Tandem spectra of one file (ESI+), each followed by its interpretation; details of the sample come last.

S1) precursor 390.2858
ion 81.070: 65 = C6H9+
ion 83.086: 56 = C6H11+
ion 85.029: 792 = C4H5O2+
ion 95.086: 136 = C7H11+
ion 109.102: 58 = C8H13+
ion 144.102: 62 = C7H14NO2+
ion 145.050: 248 = C6H9O4+
ion 151.148: 97 = C11H19+
ion 169.159: 136 = C11H21O+
ion 309.134: 56
ion 327.146: 45
ion 337.165: 57
ion 355.139: 70
ion 390.288: 999 = C20H40NO6+ (precursor)
Identity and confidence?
Lipid: CAR 13:0;O2 (C20H39NO6, [M+H]+). Retention time: 5.6 min.

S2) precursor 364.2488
ion 81.070: 212 = C6H9+
ion 93.070: 54 = C7H9+
ion 95.086: 50 = C7H11+
ion 107.086: 60 = C8H11+
ion 110.097: 93 = C7H12N+
ion 119.086: 59 = C9H11+
ion 136.112: 59 = C9H14N+
ion 176.144: 53 = C12H18N+ (C9H16O4 lost)
ion 194.154: 184 = C12H20NO+ (C9H14O3 lost)
ion 202.159: 51 = C14H20N+ (C7H14O4 lost)
ion 220.170: 156 = C14H22NO+ (C7H12O3 lost)
ion 346.239: 70 = C21H32NO3+ (H2O lost)
ion 347.150: 71
ion 364.249: 999 = C21H34NO4+ (precursor)
Annotation?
The ion is C21H34NO4+. Retention time: 5.9 min.

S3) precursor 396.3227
ion 100.112: 367 = C6H14N+
ion 114.091: 145 = C6H12NO+
ion 184.133: 64 = C10H18NO2+
ion 196.170: 117 = C12H22NO+
ion 213.196: 180 = C12H25N2O+ (C10H17NO2 lost)
ion 265.228: 99 = C16H29N2O+ (C6H13NO2 lost)
ion 282.255: 76 = C16H32N3O+ (C6H10O2 lost)
ion 315.160: 37
ion 343.155: 36
ion 361.165: 65
ion 378.312: 841 = C22H40N3O2+ (H2O lost)
ion 379.178: 41
ion 396.322: 999 = C22H42N3O3+ (precursor)
Annotation?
C22H42N3O3+; most likely C22H41N3O3 as [M+H]+. No structure assigned. Retention time: 6.0 min.

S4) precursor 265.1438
ion 85.065: 317 = C5H9O+ (C10H12O3 lost)
ion 93.070: 407 = C7H9+ (C8H12O4 lost)
ion 99.044: 425 = C5H7O2+ (C10H14O2 lost)
ion 109.065: 220 = C7H9O+ (C8H12O3 lost)
ion 123.081: 215 = C8H11O+ (C7H10O3 lost)
ion 159.117: 235 = C12H15+ (C3H6O4 lost)
ion 165.091: 227 = C10H13O2+ (C5H8O2 lost)
ion 187.112: 349 = C13H15O+ (C2H6O3 lost)
ion 191.070: 320 = C11H11O3+ (C4H10O lost)
ion 205.123: 478 = C13H17O2+ (C2H4O2 lost)
ion 219.138: 280 = C14H19O2+ (CH2O2 lost)
ion 229.123: 252 = C15H17O2+ (2 H2O lost)
ion 247.133: 576 = C15H19O3+ (H2O lost)
ion 265.143: 999 = C15H21O4+ (precursor)
Which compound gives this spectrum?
The ion is C15H21O4+. Retention time: 6.2 min.

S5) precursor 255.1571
ion 97.065: 69 = C6H9O+ (C6H15NaO3 lost)
ion 107.086: 47 = C8H11+ (C4H13NaO4 lost)
ion 121.101: 62 = C9H13+ (C3H11NaO4 lost)
ion 123.081: 129 = C8H11O+ (C4H13NaO3 lost)
ion 137.096: 65 = C9H13O+ (C3H11NaO3 lost)
ion 139.075: 107 = C8H11O2+ (C4H13NaO2 lost)
ion 149.096: 52 = C10H13O+ (C2H11NaO3 lost)
ion 159.117: 68 = C12H15+ (H9NaO4 lost)
ion 177.128: 53 = C12H17O+ (H7NaO3 lost)
ion 179.107: 83
ion 195.102: 54
ion 219.138: 51
ion 237.149: 64
ion 255.157: 999 = C12H24NaO4+ (precursor)
Best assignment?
The ion is C12H24NaO4+. Another ion of the same compound would help confirm this. Retention time: 6.4 min.

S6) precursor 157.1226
ion 79.054: 77 = C6H7+ (C3H10O2 lost)
ion 81.070: 106 = C6H9+ (C3H8O2 lost)
ion 83.086: 420 = C6H11+ (C3H6O2 lost)
ion 95.086: 52 = C7H11+ (C2H6O2 lost)
ion 97.065: 48 = C6H9O+ (C3H8O lost)
ion 97.101: 999 = C7H13+ (C2H4O2 lost)
ion 107.086: 113 = C8H11+ (CH6O2 lost)
ion 121.101: 98 = C9H13+ (2 H2O lost)
ion 125.096: 482 = C8H13O+ (CH4O lost)
ion 157.122: 47 = C9H17O2+ (precursor)
What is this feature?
The ion is C9H17O2+. Retention time: 6.4 min.

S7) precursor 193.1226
ion 93.070: 387 = C7H9+ (C5H8O2 lost)
ion 105.070: 391 = C8H9+ (C4H8O2 lost)
ion 107.086: 332 = C8H11+ (C4H6O2 lost)
ion 109.065: 246 = C7H9O+ (C5H8O lost)
ion 119.049: 538 = C8H7O+ (C4H10O lost)
ion 119.086: 539 = C9H11+ (C3H6O2 lost)
ion 120.053: 889
ion 133.101: 862 = C10H13+ (C2H4O2 lost)
ion 135.081: 663 = C9H11O+ (C3H6O lost)
ion 147.117: 608 = C11H15+ (CH2O2 lost)
ion 151.112: 975 = C10H15O+ (C2H2O lost)
ion 175.112: 574 = C12H15O+ (H2O lost)
ion 175.148: 382
ion 193.122: 999 = C12H17O2+ (precursor)
Annotation?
The ion is C12H17O2+. Retention time: 6.4 min.

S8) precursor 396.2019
ion 159.065: 225 = C7H11O4+
ion 269.154: 214 = C18H21O2+ (C2H9NO5 lost)
ion 273.149: 160 = C17H21O3+ (C3H9NO4 lost)
ion 287.165: 161 = C18H23O3+ (C2H7NO4 lost)
ion 297.149: 224 = C19H21O3+ (CH9NO4 lost)
ion 315.159: 608 = C19H23O4+ (CH7NO3 lost)
ion 325.144: 200 = C20H21O4+ (H9NO3 lost)
ion 333.170: 460 = C19H25O5+ (CH5NO2 lost)
ion 343.154: 515 = C20H23O5+ (2 H2O + NH3 lost)
ion 361.127: 197
ion 361.165: 999 = C20H25O6+ (H2O + NH3 lost)
ion 379.137: 172
ion 379.176: 667 = C20H27O7+ (NH3 lost)
ion 396.204: 254 = C20H30NO7+ (precursor)
Annotation?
C20H30NO7+; most likely C20H26O7 as [M+NH4]+. No structure assigned. Retention time: 6.5 min.

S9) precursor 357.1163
ion 159.065: 208 = C7H11O4+ (C7H11NaO5 lost)
ion 237.074: 99 = C10H14NaO5+ (C4H8O4 lost)
ion 275.113: 45 = C12H19O7+ (C2H3NaO2 lost)
ion 297.095: 999 = C12H18NaO7+ (C2H4O2 lost)
ion 357.116: 647 = C14H22NaO9+ (precursor)
Best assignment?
C14H22NaO9+; most likely C14H22O9 as [M+Na]+. No structure assigned. Retention time: 6.5 min.
Ranked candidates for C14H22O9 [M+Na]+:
  [2-acetyloxy-3-(2,3-diacetyloxypropoxy)propyl] acetate, CC(=O)OCC(COCC(COC(C)=O)OC(C)=O)OC(C)=O: 43%
  CC(=O)OCC(COC(C)=O)OCC(COC(C)=O)OC(C)=O: 13%
  CC(=O)OCC(COC(C)=O)OC(COC(C)=O)COC(C)=O: 9%
  none of these: 35%

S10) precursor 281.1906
ion 119.086: 80 = C9H11+ (C11H14O lost)
ion 133.101: 65 = C10H13+ (C10H12O lost)
ion 137.060: 64
ion 165.091: 67
ion 175.112: 62 = C12H15O+ (C8H10 lost)
ion 203.107: 87
ion 211.112: 999 = C15H15O+ (C5H10 lost)
ion 217.123: 71
ion 221.117: 141
ion 223.112: 284 = C16H15O+ (C4H10 lost)
ion 263.129: 102
ion 263.165: 66
ion 266.167: 206 = C19H22O+•
ion 281.191: 792 = C20H25O+ (precursor)
Which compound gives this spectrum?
The ion is C20H25O+. Retention time: 6.6 min.

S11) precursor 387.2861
ion 100.112: 999 = C6H14N+
ion 118.086: 44 = C5H12NO2+
ion 146.118: 137 = C7H16NO2+
ion 387.285: 138 = C20H39N2O5+ (precursor)
What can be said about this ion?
Formula C20H38N2O5 ([M+H]+), rings plus double bonds: 3. No structure assigned. Retention time: 6.6 min.

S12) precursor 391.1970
ion 83.049: 62 = C5H7O+
ion 101.060: 155 = C5H9O2+
ion 111.044: 371 = C6H7O2+
ion 129.055: 165 = C6H9O3+
ion 147.065: 47 = C6H11O4+
ion 149.023: 62 = C8H5O3+
ion 169.086: 79 = C9H13O3+
ion 187.097: 999 = C9H15O4+
ion 245.139: 204 = C12H21O5+ (C6H10O4 lost)
ion 373.187: 167
Annotation?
The ion is C18H31O9+. Retention time: 6.8 min.

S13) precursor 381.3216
ion 97.101: 57 = C7H13+
ion 115.112: 893 = C7H15O+
ion 117.091: 55 = C6H13O2+
ion 173.154: 198 = C10H21O2+
ion 191.164: 999 = C10H23O3+ (C10H22O3 lost)
What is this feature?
The ion is C20H45O6+. Likely class: Organooxygen compounds. Retention time: 6.9 min.

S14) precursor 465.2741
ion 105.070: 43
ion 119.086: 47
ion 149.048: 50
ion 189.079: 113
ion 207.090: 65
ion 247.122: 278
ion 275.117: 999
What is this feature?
Not annotated. Retention time: 6.9 min.

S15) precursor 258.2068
ion 81.070: 507 = C6H9+ (C8H19NO3 lost)
ion 83.086: 174 = C6H11+ (C8H17NO3 lost)
ion 93.070: 211 = C7H9+ (C7H19NO3 lost)
ion 95.086: 762 = C7H11+ (C7H17NO3 lost)
ion 97.065: 187
ion 107.086: 245 = C8H11+ (C6H17NO3 lost)
ion 109.101: 180 = C8H13+ (C6H15NO3 lost)
ion 121.101: 363 = C9H13+ (C5H15NO3 lost)
ion 135.117: 250 = C10H15+ (C4H13NO3 lost)
ion 145.101: 227 = C11H13+ (C3H15NO3 lost)
ion 147.117: 786 = C11H15+ (C3H13NO3 lost)
ion 187.148: 557 = C14H19+ (H9NO3 lost)
ion 205.159: 219 = C14H21O+ (2 H2O + NH3 lost)
ion 223.169: 999 = C14H23O2+ (H2O + NH3 lost)
What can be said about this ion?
Level 3: related to the [M+NH4]+ ion of ilicic acid, C=C(C(=O)O)C1CCC2(C)CCCC(C)(O)C2C1, with -C (-12.0000 Da). Ion C14H28NO3+, neutral C14H24O3. The formula is firmer than the structure. Retention time: 7.0 min.

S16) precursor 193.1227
ion 93.070: 208 = C7H9+ (C5H8O2 lost)
ion 105.070: 135 = C8H9+ (C4H8O2 lost)
ion 107.086: 316 = C8H11+ (C4H6O2 lost)
ion 119.049: 180 = C8H7O+ (C4H10O lost)
ion 119.086: 333 = C9H11+ (C3H6O2 lost)
ion 120.053: 322
ion 123.117: 135 = C9H15+ (C3H2O2 lost)
ion 133.101: 460 = C10H13+ (C2H4O2 lost)
ion 135.117: 999 = C10H15+ (C2H2O2 lost)
ion 147.117: 192 = C11H15+ (CH2O2 lost)
ion 151.112: 519 = C10H15O+ (C2H2O lost)
ion 175.112: 175 = C12H15O+ (H2O lost)
ion 175.148: 403
ion 193.122: 170 = C12H17O2+ (precursor)
What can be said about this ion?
The ion is C12H17O2+. Retention time: 7.1 min.

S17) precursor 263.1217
ion 129.091: 31
ion 164.040: 399 = C8H8N2S+•
ion 165.048: 342 = C8H9N2S+ (C6H10O lost)
ion 263.121: 999 = C14H19N2OS+ (precursor)
Best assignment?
Ion C14H19N2OS+; neutral C14H18N2OS, RDBE 7; structure open. Retention time: 7.2 min.

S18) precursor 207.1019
ion 105.070: 77 = C8H9+ (C4H6O3 lost)
ion 107.086: 85 = C8H11+ (C4H4O3 lost)
ion 119.086: 193 = C9H11+ (C3H4O3 lost)
ion 123.081: 174 = C8H11O+ (C4H4O2 lost)
ion 143.086: 96 = C11H11+ (CH2O2 + H2O lost)
ion 147.081: 444 = C10H11O+ (C2H4O2 lost)
ion 147.117: 116
ion 149.096: 92 = C10H13O+ (C2H2O2 lost)
ion 161.096: 275 = C11H13O+ (CH2O2 lost)
ion 165.091: 968 = C10H13O2+ (C2H2O lost)
ion 165.128: 87
ion 189.091: 660 = C12H13O2+ (H2O lost)
ion 189.127: 168
ion 207.102: 999 = C12H15O3+ (precursor)
What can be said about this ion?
C12H15O3+; most likely C12H14O3 as [M+H]+. No structure assigned. Retention time: 7.2 min.

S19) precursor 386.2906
ion 81.070: 111 = C6H9+
ion 85.029: 393 = C4H5O2+
ion 93.070: 68 = C7H9+
ion 95.086: 253 = C7H11+
ion 109.101: 155 = C8H13+
ion 113.060: 74 = C6H9O2+
ion 123.081: 68 = C8H11O+
ion 123.117: 68 = C9H15+
ion 133.101: 58 = C10H13+
ion 165.164: 152 = C12H21+
ion 189.164: 146 = C14H21+ (C7H19NO5 lost)
ion 207.174: 252 = C14H23O+ (C7H17NO4 lost)
ion 225.185: 78 = C14H25O2+ (C7H15NO3 lost)
ion 386.292: 999 = C21H40NO5+ (precursor)
What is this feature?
Level 3: CAR 14:1;O | C21H39NO5 | [M+H]+. Retention time: 7.3 min.

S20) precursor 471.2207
ion 83.049: 16 = C5H7O+
ion 101.060: 41 = C5H9O2+
ion 111.044: 109 = C6H7O2+
ion 129.055: 42 = C6H9O3+
ion 169.086: 32 = C9H13O3+
ion 187.097: 45 = C9H15O4+
ion 227.089: 332 = C9H16NaO5+
ion 245.138: 98 = C12H21O5+
ion 267.121: 174 = C12H20NaO5+
ion 413.179: 47 = C18H30NaO9+ (C3H6O lost)
ion 471.220: 999 = C21H36NaO10+ (precursor)
Which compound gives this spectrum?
C21H36NaO10+; most likely C21H36O10 as [M+Na]+. No structure assigned. Retention time: 7.4 min.

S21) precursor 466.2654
ion 83.049: 100 = C5H7O+
ion 95.086: 48 = C7H11+
ion 101.060: 196 = C5H9O2+
ion 111.044: 565 = C6H7O2+
ion 129.055: 238 = C6H9O3+
ion 147.065: 60 = C6H11O4+
ion 169.086: 214 = C9H13O3+
ion 187.097: 752 = C9H15O4+
ion 227.128: 156 = C12H19O4+
ion 245.139: 999 = C12H21O5+
ion 373.186: 380 = C18H29O8+ (C3H11NO2 lost)
ion 431.229: 499 = C21H35O9+ (H2O + NH3 lost)
Which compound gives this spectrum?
C21H40NO10+; most likely C21H36O10 as [M+NH4]+. No structure assigned. Retention time: 7.4 min.

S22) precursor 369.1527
ion 83.049: 42 = C5H7O+
ion 101.060: 30 = C5H9O2+
ion 111.044: 109 = C6H7O2+
ion 115.075: 16 = C6H11O2+
ion 129.055: 30 = C6H9O3+
ion 143.070: 26 = C7H11O3+
ion 169.047: 101 = C6H10NaO4+
ion 183.063: 296 = C7H12NaO4+ (C9H14O4 lost)
ion 185.115: 29 = C8H18NaO3+ (C8H8O5 lost)
ion 187.097: 121 = C9H15O4+ (C7H11NaO4 lost)
ion 201.112: 107 = C10H17O4+ (C6H9NaO4 lost)
ion 209.079: 78 = C9H14NaO4+ (C7H12O4 lost)
ion 223.094: 117 = C10H16NaO4+ (C6H10O4 lost)
ion 369.152: 999 = C16H26NaO8+ (precursor)
Best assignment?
C16H26NaO8+; most likely C16H26O8 as [M+Na]+. No structure assigned. Likely class: Carboxylic acids and derivatives. Retention time: 7.5 min.

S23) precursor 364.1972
ion 101.060: 82 = C5H9O2+
ion 111.044: 294 = C6H7O2+
ion 115.075: 44 = C6H11O2+
ion 129.055: 103 = C6H9O3+
ion 143.070: 71 = C7H11O3+
ion 187.097: 999 = C9H15O4+ (C7H15NO4 lost)
ion 201.112: 555 = C10H17O4+ (C6H13NO4 lost)
What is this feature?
C16H30NO8+; most likely C16H26O8 as [M+NH4]+. No structure assigned. Likely class: Carboxylic acids and derivatives. Retention time: 7.6 min.

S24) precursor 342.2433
ion 135.081: 115 = C9H11O+
ion 297.185: 999 = C20H25O2+ (C2H7N lost)
ion 342.247: 165
Best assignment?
Ion formula probably C22H32NO2+. Retention time: 7.6 min.

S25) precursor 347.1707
ion 83.049: 87 = C5H7O+
ion 95.086: 77 = C7H11+
ion 101.060: 169 = C5H9O2+
ion 111.044: 485 = C6H7O2+
ion 115.075: 68 = C6H11O2+
ion 119.086: 62 = C9H11+
ion 129.055: 166 = C6H9O3+
ion 143.070: 70 = C7H11O3+
ion 145.101: 62 = C11H13+
ion 187.097: 999 = C9H15O4+ (C7H12O4 lost)
ion 201.112: 469 = C10H17O4+ (C6H10O4 lost)
ion 283.170: 83
ion 301.180: 73
ion 329.176: 154
Best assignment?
C16H27O8+; most likely C16H26O8 as [M+H]+. No structure assigned. Retention time: 7.6 min.

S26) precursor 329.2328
ion 81.070: 63 = C6H9+
ion 85.065: 999 = C5H9O+
ion 89.060: 63
ion 95.086: 67 = C7H11+
ion 97.101: 62 = C7H13+
ion 107.086: 191 = C8H11+
ion 109.065: 169 = C7H9O+
ion 121.101: 130 = C9H13+
ion 123.080: 232 = C8H11O+
ion 125.096: 181 = C8H13O+
ion 131.086: 90 = C10H11+ (C8H22O5 lost)
ion 149.096: 213 = C10H13O+ (C8H20O4 lost)
ion 167.107: 655 = C10H15O2+ (C8H18O3 lost)
ion 311.166: 46
What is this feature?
The ion is C18H33O5+. Retention time: 7.7 min.

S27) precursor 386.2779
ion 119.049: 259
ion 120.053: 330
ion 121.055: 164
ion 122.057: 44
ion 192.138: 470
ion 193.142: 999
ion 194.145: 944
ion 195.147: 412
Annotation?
No annotation. Retention time: 7.8 min.

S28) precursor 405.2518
ion 123.081: 43 = C8H11O+
ion 133.101: 50 = C10H13+
ion 145.101: 45 = C11H13+
ion 174.128: 41 = C12H16N+
ion 214.120: 999 = C12H17NNaO+ (C12H17NO lost)
ion 387.180: 41
Which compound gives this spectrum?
The ion is C24H34N2NaO2+. Retention time: 7.9 min.

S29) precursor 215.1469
ion 77.006: 52 = C2H5OS+ (C10H18 lost)
ion 81.070: 51 = C6H9+ (C6H14OS lost)
ion 83.086: 66 = C6H11+ (C6H12OS lost)
ion 91.021: 32 = C3H7OS+ (C9H16 lost)
ion 95.086: 132 = C7H11+ (C5H12OS lost)
ion 97.101: 28 = C7H13+ (C5H10OS lost)
ion 105.037: 15 = C4H9OS+ (C8H14 lost)
ion 107.086: 12 = C8H11+ (C4H12OS lost)
ion 109.101: 156 = C8H13+ (C4H10OS lost)
ion 111.080: 12 = C7H11O+ (C5H12S lost)
ion 123.117: 33 = C9H15+ (C3H8OS lost)
ion 165.164: 76 = C12H21+ (H2OS lost)
ion 197.096: 12
ion 215.146: 999 = C12H23OS+ (precursor)
Best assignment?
C12H23OS+; most likely C12H22OS as [M+H]+. No structure assigned. Retention time: 8.2 min.

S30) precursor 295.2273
ion 79.054: 160 = C6H7+
ion 81.070: 185 = C6H9+
ion 93.070: 210 = C7H9+
ion 95.086: 152 = C7H11+
ion 105.070: 206 = C8H9+ (C10H22O3 lost)
ion 107.086: 507 = C8H11+ (C10H20O3 lost)
ion 109.065: 225 = C7H9O+ (C11H22O2 lost)
ion 109.101: 150 = C8H13+ (C10H18O3 lost)
ion 121.101: 185 = C9H13+ (C9H18O3 lost)
ion 125.096: 122 = C8H13O+ (C10H18O2 lost)
ion 131.086: 315 = C10H11+ (C8H20O3 lost)
ion 149.096: 297 = C10H13O+ (C8H18O2 lost)
ion 277.216: 382 = C18H29O2+ (H2O lost)
ion 295.226: 999 = C18H31O3+ (precursor)
Which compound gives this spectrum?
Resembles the [M+H-H2O]+ spectrum of FA 18:3;O2 (m/z 293.2111); the precursor differs by +H2. Ion formula C18H31O3+. Reads as two more hydrogens (a reduced form). The link is tentative. Retention time: 8.2 min.

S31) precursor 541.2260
ion 101.060: 36 = C5H9O2+
ion 111.044: 79 = C6H7O2+
ion 129.055: 40 = C6H9O3+
ion 169.047: 150 = C6H10NaO4+
ion 187.097: 160 = C9H15O4+
ion 209.079: 110 = C9H14NaO4+
ion 355.137: 474 = C15H24NaO8+ (C9H14O4 lost)
ion 395.168: 205 = C18H28NaO8+ (C6H10O4 lost)
ion 541.225: 999 = C24H38NaO12+ (precursor)
What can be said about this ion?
C24H38NaO12+; most likely C24H38O12 as [M+Na]+. No structure assigned. Likely class: Carboxylic acids and derivatives. Retention time: 8.2 min.

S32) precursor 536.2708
ion 101.060: 76 = C5H9O2+
ion 111.044: 190 = C6H7O2+
ion 129.055: 85 = C6H9O3+
ion 169.086: 57 = C9H13O3+
ion 187.097: 999 = C9H15O4+
ion 373.186: 214 = C18H29O8+ (C6H13NO4 lost)
ion 501.234: 43 = C24H37O11+ (H2O + NH3 lost)
Identity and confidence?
C24H42NO12+; most likely C24H38O12 as [M+NH4]+. No structure assigned. Likely class: Carboxylic acids and derivatives. Retention time: 8.2 min.

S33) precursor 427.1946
ion 81.070: 27 = C6H9+
ion 83.049: 46 = C5H7O+
ion 101.060: 30 = C5H9O2+
ion 111.044: 110 = C6H7O2+
ion 129.055: 31 = C6H9O3+
ion 143.070: 25 = C7H11O3+
ion 183.063: 71 = C7H12NaO4+
ion 201.112: 125 = C10H17O4+
ion 223.094: 45 = C10H16NaO4+
ion 227.089: 274 = C9H16NaO5+
ion 245.139: 43 = C12H21O5+ (C7H11NaO4 lost)
ion 267.121: 133 = C12H20NaO5+ (C7H12O4 lost)
ion 369.152: 32 = C16H26NaO8+ (C3H6O lost)
ion 427.193: 999 = C19H32NaO9+ (precursor)
Which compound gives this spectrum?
C19H32NaO9+; most likely C19H32O9 as [M+Na]+. No structure assigned. Retention time: 8.2 min.

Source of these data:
Source given for the study: environmental samples
Acquired on: Q Exactive
Preparation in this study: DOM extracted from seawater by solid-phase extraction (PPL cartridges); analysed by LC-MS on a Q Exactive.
Run details: extract: solid-phase extraction (PPL); setting: coral reef; method: Q Exactive LC-MS; material: coral reef seawater dissolved organic matter
Data set: DOM - Curacao Coral Reef
Tags: DOM, Coral Reef, Curacao, non-targted Metabolomics
